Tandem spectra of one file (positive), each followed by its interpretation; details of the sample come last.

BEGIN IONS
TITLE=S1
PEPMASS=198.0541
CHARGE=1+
198.0548 999 C12H8NO2+ (precursor)
170.0596 208 C11H8NO+ (loss of CO)
115.0540 135 C9H7+ (loss of C3HNO2)
142.0644 61 C10H8N+ (loss of C2O2)
171.0632 32
141.0563 20
END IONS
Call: Ion C12H8NO2+, likely [M+H]+ of C12H7NO2; structure open. Confidence 0.96. Eluted at 380 s.

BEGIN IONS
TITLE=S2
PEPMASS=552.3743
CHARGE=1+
552.3741 999 C28H50N5O6+ (precursor)
229.1543 960 C11H21N2O3+
70.0641 947 C4H8N+
183.1487 637 C10H19N2O+
230.1133 392 C9H16N3O4+
211.1433 354 C11H19N2O2+
86.0955 246 C5H12N+
136.0747 138 C8H10NO+
155.0818 117 C7H11N2O2+
231.0977 86
324.2270 80 C17H30N3O3+
230.1574 80
245.1284 69 C14H17N2O2+
184.1514 66
217.1328 62 C13H17N2O+
98.0589 61 C5H8NO+
235.1440 61 C13H19N2O2+
342.2384 50
263.1398 49
126.0545 49 C6H8NO2+
71.0669 39
212.1481 34
213.0862 32
337.2230 32
72.0805 31
120.0803 30
116.0700 27
365.2196 26
252.1338 23
306.2185 21
291.1454 20
133.0598 19
110.0705 18
325.2306 18
127.0857 16
END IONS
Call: Ion C28H50N5O6+, likely [M+H]+ of C28H49N5O6; structure open. Class: Carboxylic acids and derivatives. Confidence 0.95. Eluted at 382 s.
Chance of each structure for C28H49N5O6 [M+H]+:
  CC(C)CC(N)C(=O)N1CCCC1C(=O)NC(CC(C)C)C(=O)N1CCCC1C(=O)NC(CC(C)C)C(=O)O, p=0.23
  CCC(C)C(N)C(=O)N1CCCC1C(=O)NC(C(=O)N1CCCC1C(=O)NC(C(=O)O)C(C)CC)C(C)CC (in silico), p=0.08
  other, p=0.69

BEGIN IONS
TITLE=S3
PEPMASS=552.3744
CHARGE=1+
552.3753 999 C28H50N5O6+ (precursor)
229.1546 995 C11H21N2O3+
70.0642 862 C4H8N+
183.1493 596 C10H19N2O+
230.1137 436
211.1449 376
86.0959 242 C5H12N+
136.0756 148 C8H10NO+
231.0987 136 C12H13N3O2+•
155.0820 117
230.1565 105
217.1328 78 C13H17N2O+
98.0592 73 C5H8NO+
324.2286 72
235.1440 63 C13H19N2O2+
126.0550 61 C6H8NO2+
263.1407 60
184.1520 60
342.2384 59
245.1281 54 C14H17N2O2+
213.0872 52
120.0800 48 C8H10N+
212.1480 47
71.0679 42
252.1342 41 C12H18N3O3+
116.0705 39
306.2180 31
291.1434 30
337.2250 29
72.0794 27
240.1708 27
133.0611 23
END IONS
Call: Ion C28H50N5O6+, likely [M+H]+ of C28H49N5O6; structure open. Class: Carboxylic acids and derivatives. Confidence 0.95. Eluted at 384 s.
Chance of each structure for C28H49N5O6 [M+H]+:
  CC(C)CC(N)C(=O)N1CCCC1C(=O)NC(CC(C)C)C(=O)N1CCCC1C(=O)NC(CC(C)C)C(=O)O, p=0.23
  CCC(C)C(N)C(=O)N1CCCC1C(=O)NC(C(=O)N1CCCC1C(=O)NC(C(=O)O)C(C)CC)C(C)CC (in silico), p=0.08
  other, p=0.69

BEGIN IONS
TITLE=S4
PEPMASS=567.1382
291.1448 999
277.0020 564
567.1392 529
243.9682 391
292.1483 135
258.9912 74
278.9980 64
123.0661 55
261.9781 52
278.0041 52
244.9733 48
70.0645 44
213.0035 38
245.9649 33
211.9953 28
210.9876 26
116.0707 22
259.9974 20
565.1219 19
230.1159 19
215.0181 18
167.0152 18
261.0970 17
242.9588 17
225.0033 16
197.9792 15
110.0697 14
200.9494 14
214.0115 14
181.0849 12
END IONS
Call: Unknown. Eluted at 390 s.

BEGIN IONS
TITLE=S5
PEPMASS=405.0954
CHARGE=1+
405.0961 999 C23H17O7+ (precursor)
387.0861 440 C23H15O6+ (loss of H2O)
359.0911 250 C22H15O5+ (loss of CH2O2)
388.0896 92
360.0961 78
331.0962 63 C21H15O4+ (loss of C2H2O3)
369.0752 54 C23H13O5+ (loss of 2 H2O)
314.0932 44 C21H14O3+•
285.0901 40 C20H13O2+
341.0805 39 C22H13O4+ (loss of CH2O2 + H2O)
342.0881 39
361.1053 32 C22H17O5+ (loss of CO2)
313.0857 31 C21H13O3+ (loss of C2H4O4)
315.0996 25 C21H15O3+ (loss of C2H2O4)
343.0969 22
287.0027 20
240.9986 19
332.1019 19
316.1066 16
345.0763 15
370.0770 13
286.0931 11
389.0932 10
70.0638 6
268.9920 6
END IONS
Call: Ion C23H17O7+, likely [M+H]+ of C23H16O7; structure open. Confidence 0.86. Eluted at 396 s.
Chance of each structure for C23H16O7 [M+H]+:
  Cc1c(O)c(C)c(C(=O)O)c2c1Oc1cc(O)ccc1C21OC(=O)c2ccccc21, p=0.08
  Cc1c(O)ccc2c1Oc1c(ccc(O)c1C)C21OC(=O)c2c(C(=O)O)cccc21, p=0.04
  Cc1c(C)c2c(c(C(=O)O)c1O)Oc1cc(O)ccc1C21OC(=O)c2ccccc21, p=0.03
  other, p=0.85

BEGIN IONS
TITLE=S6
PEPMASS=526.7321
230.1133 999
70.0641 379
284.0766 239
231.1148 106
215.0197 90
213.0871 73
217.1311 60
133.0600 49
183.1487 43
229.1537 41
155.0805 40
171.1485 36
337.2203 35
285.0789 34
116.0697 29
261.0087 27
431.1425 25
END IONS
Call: Unassigned. Eluted at 399 s.

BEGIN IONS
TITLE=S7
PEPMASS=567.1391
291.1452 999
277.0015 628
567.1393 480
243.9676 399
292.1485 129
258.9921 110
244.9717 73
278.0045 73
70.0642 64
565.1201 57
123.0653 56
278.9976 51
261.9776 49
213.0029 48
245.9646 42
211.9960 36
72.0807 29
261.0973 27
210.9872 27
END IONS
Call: Unassigned. Eluted at 401 s.

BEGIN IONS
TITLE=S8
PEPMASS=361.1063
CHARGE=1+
361.1075 999 C22H17O5+ (precursor)
316.1091 183 C21H16O3+•
317.1149 55
315.1030 51
343.0968 33
315.0512 18
287.1055 16 C20H15O2+ (loss of C2H2O3)
249.0916 12
344.1015 11
267.0482 10
END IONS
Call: Ion C22H17O5+, likely [M+H]+ of C22H16O5; structure open. Confidence 0.91. Eluted at 407 s.
Chance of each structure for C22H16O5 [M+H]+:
  Cc1ccc2c(c1C)C(=O)OC21c2ccc(O)cc2Oc2cc(O)ccc21, p=0.09
  CC1C=CC2=C(C=C1)C1(OC2=O)c2ccc(O)cc2Oc2cc(O)ccc21, p=0.05
  Cc1c(O)ccc2c1Oc1c(ccc(O)c1C)C21OC(=O)c2ccccc21, p=0.05
  Cc1cc2c(cc1C)C1(OC2=O)c2ccc(O)cc2Oc2cc(O)ccc21, p=0.04
  CCc1ccc2c(c1)C1(OC2=O)c2ccc(O)cc2Oc2cc(O)ccc21, p=0.03
  other, p=0.74

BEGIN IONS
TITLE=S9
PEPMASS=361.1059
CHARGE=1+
361.1068 999 C22H17O5+ (precursor)
316.1089 174 C21H16O3+•
317.1151 66
315.1020 47
343.0974 32
287.1067 19 C20H15O2+ (loss of C2H2O3)
315.0492 11
249.0894 8 C17H13O2+
70.0638 6
END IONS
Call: The ion is C22H17O5+. Confidence 0.98. Eluted at 410 s.

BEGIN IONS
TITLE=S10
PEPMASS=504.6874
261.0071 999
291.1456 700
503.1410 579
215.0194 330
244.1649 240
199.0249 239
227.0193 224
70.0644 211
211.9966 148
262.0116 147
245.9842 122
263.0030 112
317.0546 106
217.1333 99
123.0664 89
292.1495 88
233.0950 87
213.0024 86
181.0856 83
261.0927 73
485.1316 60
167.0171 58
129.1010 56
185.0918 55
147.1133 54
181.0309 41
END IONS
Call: No annotation. Eluted at 412 s.

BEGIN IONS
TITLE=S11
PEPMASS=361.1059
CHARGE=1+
361.1066 999 C22H17O5+ (precursor)
316.1088 200 C21H16O3+•
317.1146 68
223.0117 64
255.9918 60
315.1004 50 C21H15O3+ (loss of CH2O2)
211.0107 37
343.0948 28 C22H15O4+ (loss of H2O)
287.1072 25
359.0183 23
315.0513 19
240.9697 17
224.0118 15
208.9942 15
330.0238 14
257.9864 14
256.9963 13
207.9883 13
249.0924 11
212.0152 10
END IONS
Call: Ion C22H17O5+, likely [M+H]+ of C22H16O5; structure open. Confidence 0.93. Eluted at 424 s.
Chance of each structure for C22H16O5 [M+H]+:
  Cc1c(O)ccc2c1Oc1c(ccc(O)c1C)C21OC(=O)c2ccccc21, p=0.07
  Cc1ccc2c(c1C)C(=O)OC21c2ccc(O)cc2Oc2cc(O)ccc21, p=0.05
  CC1C=CC2=C(C=C1)C1(OC2=O)c2ccc(O)cc2Oc2cc(O)ccc21, p=0.04
  other, p=0.84

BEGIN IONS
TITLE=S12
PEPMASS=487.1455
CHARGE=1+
487.1461 999 C20H20FN8O6+ (precursor)
457.1001 305 C18H14FN8O6+ (loss of C2H6)
393.1382 118
472.1219 105 C19H17FN8O6+•
471.1176 101
411.0948 52 C17H12FN8O4+ (loss of C3H8O2)
458.1027 48
429.1036 40 C17H14FN8O5+ (loss of C3H6O)
70.0643 38 C4H8N+
426.1160 36 C18H15FN8O4+•
453.1066 36 C19H14FN8O5+ (loss of CH6O)
261.0085 32
473.1200 31
441.1033 30 C18H14FN8O5+ (loss of C2H6O)
443.1210 28 C18H16FN8O5+ (loss of C2H4O)
442.0749 24
END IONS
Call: Formula only (level 4): ion C20H20FN8O6+; adduct uncertain. Eluted at 428 s.

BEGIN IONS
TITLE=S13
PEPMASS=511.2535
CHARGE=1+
227.1178 999 C14H15N2O+
255.1133 829
283.1077 438 C16H15N2O3+
70.0644 193 C4H8N+
229.1542 182 C11H21N2O3+
130.0649 180 C9H8N+
380.1604 154
228.1222 110
256.1168 105
284.1111 44
END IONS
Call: Ion C27H35N4O6+, likely [M+H]+ of C27H34N4O6; structure open. Confidence 0.97. Eluted at 433 s.

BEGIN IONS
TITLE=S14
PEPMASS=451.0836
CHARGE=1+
451.0841 999 C14H15ClF3N8O4+ (precursor)
433.0740 265 C14H13ClF3N8O3+ (loss of H2O)
405.0804 59
434.0797 58
346.0657 46
390.0547 45
110.0705 43 C5H8N3+
392.0687 38 C12H12ClF3N8O2+•
386.0801 36 C13H11F3N7O4+ (loss of CH4ClN)
391.0620 36 C12H11ClF3N8O2+ (loss of C2H4O2)
374.0589 34 C12H10ClF3N8O+•
418.0522 33
415.0637 30 C14H11ClF3N8O2+ (loss of 2 H2O)
400.0405 29 C13H8ClF3N8O2+•
341.0812 26 C12H12ClF2N8+
END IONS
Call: Level 4: C14H14ClF3N8O4 | [M+H]+. Eluted at 449 s.

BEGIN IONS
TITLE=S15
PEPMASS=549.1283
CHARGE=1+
549.1287 999 C18H20F3N8O9+ (precursor)
291.1454 187
181.0858 99
261.0070 96
363.0396 78
455.1379 78
501.0706 74 C16H12F3N8O8+ (loss of C2H8O)
474.1379 67 C16H20F2N8O7+•
199.0243 53
230.1134 52
531.1186 52 C18H18F3N8O8+ (loss of H2O)
227.0192 51
473.1316 51
487.1095 47 C16H17F2N8O8+ (loss of C2H3FO)
427.1431 46 C16H18F3N8O3+
459.1164 43
70.0643 42 C4H8N+
469.1010 41
441.1055 37
473.0776 30
211.9958 25
359.1331 25
245.9840 24
456.1410 23
475.1428 23
502.0762 20
441.1588 20
232.0964 17
521.1340 17 C17H20F3N8O8+ (loss of CO)
547.1646 17
519.0809 17 C16H14F3N8O9+ (loss of C2H6)
488.1146 17
503.1345 16
300.0293 16
532.1223 16
229.1543 15
END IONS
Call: Best formula C18H19F3N8O9 as [M+H]+; not identified further. Eluted at 457 s.

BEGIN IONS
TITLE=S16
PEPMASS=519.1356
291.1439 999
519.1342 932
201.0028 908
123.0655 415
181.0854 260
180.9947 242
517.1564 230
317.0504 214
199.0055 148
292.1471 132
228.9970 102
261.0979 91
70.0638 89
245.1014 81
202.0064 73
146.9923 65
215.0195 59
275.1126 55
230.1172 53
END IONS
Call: Unassigned. Eluted at 460 s.

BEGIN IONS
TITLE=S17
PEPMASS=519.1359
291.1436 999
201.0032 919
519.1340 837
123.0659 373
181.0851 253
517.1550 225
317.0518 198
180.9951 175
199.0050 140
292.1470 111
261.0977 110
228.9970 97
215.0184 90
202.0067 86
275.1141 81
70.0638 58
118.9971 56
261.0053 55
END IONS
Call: Not annotated. Eluted at 461 s.

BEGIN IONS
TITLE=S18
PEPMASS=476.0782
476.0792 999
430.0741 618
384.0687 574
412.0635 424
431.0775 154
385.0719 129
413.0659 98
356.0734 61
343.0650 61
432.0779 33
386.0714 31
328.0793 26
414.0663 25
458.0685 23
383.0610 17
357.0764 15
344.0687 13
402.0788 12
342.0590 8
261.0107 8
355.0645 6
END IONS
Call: Not annotated. Eluted at 474 s.

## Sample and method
Source: Burkholderia cenocepacia
Acquired on: impact II
Sample metadata: strain: J2315; method: positive mode, impact II; extract: C18 SPE; genotype: wild type; medium: M9 minimal medium
Study: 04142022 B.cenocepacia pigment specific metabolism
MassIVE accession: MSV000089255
